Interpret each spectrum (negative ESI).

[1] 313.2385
> 20 %: 157.087 [C8H13O3-]	313.238 [C18H33O4- (precursor)] | 5–20 %: 141.092 [C8H13O2-]	155.144 [C10H19O-]	171.102 [C9H15O3-]	277.217 [C18H29O2- (2 H2O lost)]	295.227 | ≤ 5 %: 57.034 [C3H5O-]	59.014 [C2H3O2-]	141.128 [C9H17O-]	153.092 [C9H13O2-]	171.139 [C10H19O2-]	185.119 [C10H17O3-]	187.097
What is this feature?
Composition C18H33O4-; not identified further. Estimated probability 1.00. Collision energy 27.5.

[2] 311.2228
> 20 %: 171.102 [C9H15O3-]	311.223 [C18H31O4- (precursor)] | 5–20 %: 113.097 [C7H13O-]	139.112 [C9H15O-]	197.118 [C11H17O3-]	201.113 [C10H17O4-]	211.134 [C12H19O3-]	293.212 [C18H29O3- (H2O lost)] | ≤ 5 %: 99.081 [C6H11O-]	99.854	129.092 [C7H13O2-]	181.124 [C11H17O2-]	185.118 [C10H17O3-]	199.134 [C11H19O3-]
Which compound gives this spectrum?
Composition C18H31O4-; not identified further. Estimated probability 1.00. Collision energy 27.5.

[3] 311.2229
> 20 %: 311.223 [C18H31O4- (precursor)] | 5–20 %: 195.138 [C12H19O2-]	293.213 [C18H29O3- (H2O lost)] | ≤ 5 %: 84.991	115.076 [C6H11O2-]	128.084	167.145 [C11H19O-]	183.139 [C11H19O2-]	213.151	249.221
Best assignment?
Composition C18H31O4-; not identified further. Likely class: Fatty Acyls. Estimated probability 1.00. Collision energy 27.5.

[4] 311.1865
> 20 %: 59.014 [C2H3O2-]	251.165 [C15H23O3- (C2H4O2 lost)]	269.176 [C15H25O4- (C2H2O lost)]	311.187 [C17H27O5- (precursor)] | 5–20 %: 72.993 [C2HO3-] | ≤ 5 %: 225.186
Best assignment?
Composition C17H27O5-; not identified further. Estimated probability 1.00. Collision energy 27.5.

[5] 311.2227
> 20 %: 293.212 [C18H29O3- (H2O lost)]	311.223 [C18H31O4- (precursor)] | 5–20 %: 171.103 [C9H15O3-]	211.134 [C12H19O3-] | ≤ 5 %: 59.014	85.066 [C5H9O-]	139.113	163.113	168.116	195.138	201.113	249.222	293.180	295.006
What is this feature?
Composition C18H31O4-; not identified further. Estimated probability 1.00. Collision energy 27.5.

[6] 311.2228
> 20 %: 311.223 [C18H31O4- (precursor)] | 5–20 %: 195.139 [C12H19O2-]	293.213 [C18H29O3- (H2O lost)] | ≤ 5 %: 59.014 [C2H3O2-]	64.078	88.936	167.144 [C11H19O-]	183.140 [C11H19O2-]	217.049	224.953
What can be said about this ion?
Composition C18H31O4-; not identified further. Estimated probability 1.00. Collision energy 27.5.

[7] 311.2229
> 20 %: 311.223 [C18H31O4- (precursor)] | 5–20 %: 113.097 [C7H13O-]	197.119 [C11H17O3-]	211.133 [C12H19O3-]	293.212 | ≤ 5 %: 57.998	58.944	99.081 [C6H11O-]	120.091	129.092 [C7H13O2-]	169.123 [C10H17O2-]	181.124 [C11H17O2-]	199.134 [C11H19O3-]	307.098
What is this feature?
Composition C18H31O4-; not identified further. Estimated probability 1.00. Collision energy 27.5.

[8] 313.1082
> 20 %: 93.034 [C6H5O-]	253.087 [C16H13O3- (C2H4O2 lost)]	313.108 [C18H17O5- (precursor)] | 5–20 %: 108.021	159.045 [C10H7O2-]	265.087 [C17H13O3- (CH4O2 lost)]	283.096 | ≤ 5 %: 120.021
Annotation?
Composition C18H17O5-; not identified further. Estimated probability 1.00. Collision energy 27.5.

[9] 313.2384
> 20 %: 185.118 [C10H17O3-]	313.238 [C18H33O4- (precursor)] | 5–20 %: 127.113 [C8H15O-]	199.134 [C11H19O3-]	277.217 [C18H29O2- (2 H2O lost)]	295.227 | ≤ 5 %: 57.035 [C3H5O-]	78.064	113.098 [C7H13O-]	169.123 [C10H17O2-]	181.123 [C11H17O2-]	215.129 [C11H19O4- (C7H14 lost)]	285.185
What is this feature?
Composition C18H33O4-; not identified further. Estimated probability 1.00. Collision energy 27.5.

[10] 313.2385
> 20 %: 313.239 [C18H33O4- (precursor)] | 5–20 %: 295.227 [C18H31O3- (H2O lost)] | ≤ 5 %: 71.050 [C4H7O-]	113.097 [C7H13O-]	125.097 [C8H13O-]	127.113 [C8H15O-]	136.013	141.129 [C9H17O-]	155.143	171.102 [C9H15O3-]	251.237	289.792	293.213	311.222
What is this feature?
Composition C18H33O4-; not identified further. Likely class: Fatty Acyls. Estimated probability 1.00. Collision energy 27.5.

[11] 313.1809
> 20 %: 283.134 [C18H19O3- (C2H6 lost)]	298.158 [C19H22O3-•]	313.181 [C20H25O3- (precursor)] | ≤ 5 %: 59.014	77.888	89.080	142.956	230.787
Identity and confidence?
Composition C20H25O3-; not identified further. Estimated probability 1.00. Collision energy 27.5.

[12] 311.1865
> 20 %: 127.076 [C7H11O2-]	171.102 [C9H15O3-]	183.102 [C10H15O3-]	195.103 [C11H15O3-]	293.176 [C17H25O4- (H2O lost)]	311.187 [C17H27O5- (precursor)] | 5–20 %: 83.050 [C5H7O-]	99.081 [C6H11O-]	149.098 [C10H13O-]	224.105	231.175 | ≤ 5 %: 151.113 [C10H15O-]	155.108 [C9H15O2-]	242.115
Identity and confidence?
Composition C17H27O5-; not identified further. Estimated probability 1.00. Collision energy 27.5.

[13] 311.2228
> 20 %: 59.014 [C2H3O2-]	311.223 [C18H31O4- (precursor)] | ≤ 5 %: 80.941	105.086	125.097	183.138	201.113	232.761	273.841	293.213 [C18H29O3- (H2O lost)]
What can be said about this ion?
Composition C18H31O4-; not identified further. Estimated probability 0.98. Collision energy 27.5.

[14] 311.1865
> 20 %: 265.181 [C16H25O3- (CH2O2 lost)]	311.188 [C17H27O5- (precursor)] | 5–20 %: 123.082 [C8H11O-]	249.187 [C16H25O2- (CH2O3 lost)]	293.178	293.214 | ≤ 5 %: 59.014	125.097 [C8H13O-]	185.118	199.135 [C11H19O3-]	221.191 [C15H25O- (C2H2O4 lost)]	237.187	247.171 [C16H23O2- (CH2O2 + H2O lost)]	275.168
Identity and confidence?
Composition C17H27O5-; not identified further. Estimated probability 0.99. Collision energy 27.5.

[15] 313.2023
> 20 %: 129.092 [C7H13O2-]	171.103 [C9H15O3-]	183.103 [C10H15O3-]	313.202 [C17H29O5- (precursor)] | 5–20 %: 127.113 [C8H15O-]	141.092 [C8H13O2-]	195.103 [C11H15O3-]	277.181 [C17H25O3- (2 H2O lost)]	295.191 [C17H27O4- (H2O lost)] | ≤ 5 %: 57.034	111.081	127.076	224.105	233.191 [C16H25O- (CH4O4 lost)]
Annotation?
Composition C17H29O5-; not identified further. Estimated probability 1.00. Collision energy 27.5.

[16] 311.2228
> 20 %: 171.103 [C9H15O3-]	293.212 [C18H29O3- (H2O lost)]	311.223 [C18H31O4- (precursor)] | 5–20 %: 139.113 [C9H15O-]	167.072 [C9H11O3-] | ≤ 5 %: 58.953	59.014 [C2H3O2-]	75.954	115.098	185.118 [C10H17O3-]	225.149	237.184
What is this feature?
Composition C18H31O4-; not identified further. Estimated probability 1.00. Collision energy 27.5.

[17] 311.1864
> 20 %: 267.197 [C16H27O3- (CO2 lost)]	293.176 [C17H25O4- (H2O lost)]	311.187 [C17H27O5- (precursor)] | 5–20 %: 59.014 [C2H3O2-]	223.207 [C15H27O- (C2O4 lost)]	249.187 [C16H25O2- (CH2O3 lost)]	275.166 [C17H23O3- (2 H2O lost)] | ≤ 5 %: 65.056	68.970	76.918	105.065	195.971
Which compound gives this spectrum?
Composition C17H27O5-; not identified further. Estimated probability 1.00. Collision energy 27.5.

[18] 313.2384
> 20 %: 267.234 [C17H31O2- (CH2O2 lost)]	313.238 [C18H33O4- (precursor)] | 5–20 %: 155.107 [C9H15O2-]	169.922	171.103 [C9H15O3-]	278.805	310.794
Best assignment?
Composition C18H33O4-; not identified further. Estimated probability 1.00. Collision energy 27.5.

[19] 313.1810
> 20 %: 298.157 [C19H22O3-•]	313.181 [C20H25O3- (precursor)] | ≤ 5 %: 68.092	72.036	242.131	285.186	295.171
Best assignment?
Composition C20H25O3-; not identified further. Estimated probability 1.00. Collision energy 27.5.

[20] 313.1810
> 20 %: 295.170 [C20H23O2- (H2O lost)]	313.181 [C20H25O3- (precursor)] | 5–20 %: 280.146 | ≤ 5 %: 279.138	295.136
What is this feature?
Composition C20H25O3-; not identified further. Estimated probability 1.00. Collision energy 27.5.

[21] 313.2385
> 20 %: 313.237 [C18H33O4- (precursor)] | 5–20 %: 183.103 [C10H15O3-]	186.933	192.232	295.228 [C18H31O3- (H2O lost)]
Identity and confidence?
Composition C18H33O4-; not identified further. Estimated probability 0.99. Collision energy 27.5.

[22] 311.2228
> 20 %: 183.139 [C11H19O2-]	201.113 [C10H17O4-]	311.223 [C18H31O4- (precursor)] | 5–20 %: 58.006	127.076 [C7H11O2-]	127.113 [C8H15O-]	171.103 [C9H15O3-]	213.149 [C12H21O3- (C6H10O lost)]	241.144 [C13H21O4- (C5H10 lost)]	293.211 | ≤ 5 %: 125.097 [C8H13O-]	165.092 [C10H13O2-]	199.098	275.201 [C18H27O2- (2 H2O lost)]
Which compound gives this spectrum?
Composition C18H31O4-; not identified further. Likely class: Fatty Acyls. Estimated probability 1.00. Collision energy 27.5.

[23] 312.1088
> 20 %: 85.029 [C4H5O2-]	98.025 [C4H4NO2-]	140.108 [C8H14NO-]	152.071 [C8H10NO2-]	312.109 [C14H18NO7- (precursor)] | 5–20 %: 82.030 [C4H4NO-]	86.061 [C4H8NO-]	100.040 [C4H6NO2-]	108.045 [C6H6NO-]	132.030 [C4H6NO4-]	142.088 [C7H12NO2-]	170.082 [C8H12NO3-]	206.118 [C12H16NO2-]	224.129 [C12H18NO3- (C2O4 lost)]
Best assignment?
Ion C14H18NO7-, likely [M-H]- of C14H19NO7; structure open. Estimated probability 0.97. Collision energy 27.5.

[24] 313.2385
> 20 %: 313.239 [C18H33O4- (precursor)] | 5–20 %: 111.081 [C7H11O-]	157.087 [C8H13O3-]	183.139 [C11H19O2-] | ≤ 5 %: 113.097 [C7H13O-]	129.092 [C7H13O2-]	137.838	144.845	155.143	168.110	185.008	267.232	277.217 [C18H29O2- (2 H2O lost)]	311.225
What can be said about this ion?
Composition C18H33O4-; not identified further. Estimated probability 0.99. Collision energy 27.5.

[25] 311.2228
> 20 %: 311.223 [C18H31O4- (precursor)] | 5–20 %: 293.213 [C18H29O3- (H2O lost)] | ≤ 5 %: 59.014 [C2H3O2-]	88.920	139.113 [C9H15O-]	171.103 [C9H15O3-]	211.134 [C12H19O3-]	225.151 [C13H21O3- (C5H10O lost)]
What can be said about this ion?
Composition C18H31O4-; not identified further. Likely class: Fatty Acyls. Estimated probability 1.00. Collision energy 27.5.

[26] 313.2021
> 20 %: 155.108 [C9H15O2-]	157.087 [C8H13O3-]	283.172	313.204 [C17H29O5- (precursor)] | 5–20 %: 59.014 [C2H3O2-]	112.053	141.092 [C8H13O2-]	197.000	199.113 [C14H15O-]	225.065	240.008	277.181 [C17H25O3- (2 H2O lost)]	295.194
Identity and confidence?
Composition C17H29O5-; not identified further. Estimated probability 0.99. Collision energy 27.5.

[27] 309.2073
> 20 %: 291.197 [C18H27O3- (H2O lost)]	309.207 [C18H29O4- (precursor)] | ≤ 5 %: 59.014 [C2H3O2-]	88.023	90.885	99.081 [C6H11O-]	127.113 [C8H15O-]	153.128 [C10H17O-]	155.108 [C9H15O2-]	167.108 [C10H15O2-]	179.144 [C12H19O-]	197.119 [C11H17O3-]	247.206 [C17H27O- (CH2O3 lost)]	265.215
What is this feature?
Composition C18H29O4-; not identified further. Estimated probability 1.00. Collision energy 27.5.

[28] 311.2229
> 20 %: 213.150 [C12H21O3- (C6H10O lost)]	269.212 [C16H29O3- (C2H2O lost)]	293.213 [C18H29O3- (H2O lost)]	311.223 [C18H31O4- (precursor)] | 5–20 %: 98.956	181.123 [C11H17O2-]	183.012 | ≤ 5 %: 70.037	84.964	113.097 [C7H13O-]	123.040	123.836	153.128	306.197
Best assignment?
Composition C18H31O4-; not identified further. Estimated probability 0.99. Collision energy 27.5.

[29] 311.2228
> 20 %: 211.134 [C12H19O3-]	311.223 [C18H31O4- (precursor)] | 5–20 %: 99.081 [C6H11O-]	113.097 [C7H13O-]	129.092 [C7H13O2-]	169.123 [C10H17O2-]	181.123 [C11H17O2-]	183.139 [C11H19O2-]	197.118 [C11H17O3-]	293.212 [C18H29O3- (H2O lost)] | ≤ 5 %: 57.034 [C3H5O-]	101.892	153.128 [C10H17O-]	199.135 [C11H19O3-]
What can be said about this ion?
Composition C18H31O4-; not identified further. Estimated probability 1.00. Collision energy 27.5.

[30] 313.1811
> 20 %: 313.181 [C20H25O3- (precursor)] | 5–20 %: 283.170 [C19H23O2- (CH2O lost)] | ≤ 5 %: 136.053 [C8H8O2-•]	143.071 [C7H11O3-]	155.107 [C9H15O2-]	157.087 [C8H13O3-]	161.097 [C11H13O-]	171.102 [C9H15O3-]	199.113 [C14H15O-]	201.113	269.191	285.149	295.170	295.227
Identity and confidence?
Composition C20H25O3-; not identified further. Estimated probability 1.00. Collision energy 27.5.

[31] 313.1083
> 20 %: 59.014 [C2H3O2-]	93.034 [C6H5O-]	223.076 [C15H11O2- (C3H6O3 lost)]	239.108 [C16H15O2- (C2H2O3 lost)]	283.098 [C17H15O4- (CH2O lost)]	295.098 [C18H15O4- (H2O lost)] | 5–20 %: 119.050 [C8H7O-]	121.066 [C8H9O-]	211.076 [C14H11O2-]	235.077 [C16H11O2- (C2H6O3 lost)]	236.084	251.108 [C17H15O2- (CH2O3 lost)]	265.086	277.088 [C18H13O3- (2 H2O lost)]
Best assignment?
Composition C18H17O5-; not identified further. Estimated probability 1.00. Collision energy 27.5.

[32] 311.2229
> 20 %: 311.222 [C18H31O4- (precursor)] | 5–20 %: 181.123 [C11H17O2-]	293.212 [C18H29O3- (H2O lost)] | ≤ 5 %: 82.083	99.986
Annotation?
Composition C18H31O4-; not identified further. Estimated probability 1.00. Collision energy 27.5.

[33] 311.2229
> 20 %: 171.103 [C9H15O3-]	211.135 [C12H19O3-]	311.223 [C18H31O4- (precursor)] | 5–20 %: 139.113 [C9H15O-]	181.123 [C11H17O2-]	197.118 [C11H17O3-]	293.212 [C18H29O3- (H2O lost)] | ≤ 5 %: 113.097 [C7H13O-]	127.113 [C8H15O-]	153.090	155.108 [C9H15O2-]	157.087 [C8H13O3-]	185.118 [C10H17O3-]	199.134 [C11H19O3-]
Best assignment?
Composition C18H31O4-; not identified further. Estimated probability 1.00. Collision energy 27.5.

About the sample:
Species named by the depositors: Selaginella moellendorffii
MS platform: Q Exactive
Study: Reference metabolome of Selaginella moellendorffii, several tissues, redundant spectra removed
